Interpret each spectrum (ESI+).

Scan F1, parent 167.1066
71.0495,37  79.0543,291 [C6H7+ (loss of C4H8O2)]  80.9451,59  81.0699,174 [C6H9+ (loss of C4H6O2)]  84.9598,47
91.0544,100 [C7H7+ (loss of C3H8O2)]  93.0701,368 [C7H9+ (loss of C3H6O2)]  105.0700,202 [C8H9+ (loss of C2H6O2)]  107.0857,999 [C8H11+ (loss of C2H4O2)]  109.0650,298 [C7H9O+ (loss of C3H6O)]
115.9702,31  116.9663,213  121.1012,320 [C9H13+ (loss of CH2O2)]  125.0964,256 [C8H13O+ (loss of C2H2O)]  131.0854,343 [C10H11+ (loss of 2 H2O)]
138.9859,62  139.9822,189  144.9609,84  149.0962,981 [C10H13O+ (loss of H2O)]  167.1066,386 [precursor]
Assignment: The ion is C10H15O2+.

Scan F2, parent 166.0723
114.9709,8  124.0507,42 [C5H6N3O+ (loss of CH2N2)]  137.9877,9  142.0615,17  142.9667,26
149.0462,123 [C6H5N4O+ (loss of NH3)]  166.0727,999 [precursor]
Assignment: Ion C6H8N5O+, likely [M+H]+ of C6H7N5O; structure open. Class: Imidazopyrimidines.
Possible structures for C6H7N5O [M+H]+ (probability): 7-MeG, Cn1cnc2nc(N)nc(O)c21: 0.31; 1-Methylguanine, Cn1c(N)nc2nc[nH]c2c1=O: 0.09; 9-Methylguanine, Cn1cnc2c(O)nc(N)nc21: 0.04; none of these: 0.56

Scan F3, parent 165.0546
77.0386,112 [C6H5+ (loss of C3H4O3)]  91.0543,267 [C7H7+ (loss of C2H2O3)]  95.0492,999 [C6H7O+ (loss of C3H2O2)]  96.0525,31  103.0542,41 [C8H7+ (loss of CH2O3)]
105.0447,123  119.0492,199 [C8H7O+ (loss of CH2O2)]  123.0440,253 [C7H7O2+ (loss of C2H2O)]
Assignment: The ion is C9H9O3+.

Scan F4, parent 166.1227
109.0523,73 [C6H7NO+•]  114.9708,6  121.1012,19 [C9H13+ (loss of CH3NO)]  142.9671,25  166.1227,999 [precursor]
Assignment: The ion is C10H16NO+.

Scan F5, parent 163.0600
55.9348,49  60.0810,474  61.0844,229  80.9451,35  85.0284,381 [C4H5O2+ (loss of C2H6O3)]
90.9478,31  102.0914,125  103.0389,999 [C4H7O3+ (loss of C2H4O2)]  103.0946,160  105.0335,67
116.9660,30  121.0648,42  133.0278,56  135.0441,65  135.0806,32
139.9821,81
Assignment: The ion is C6H11O5+.
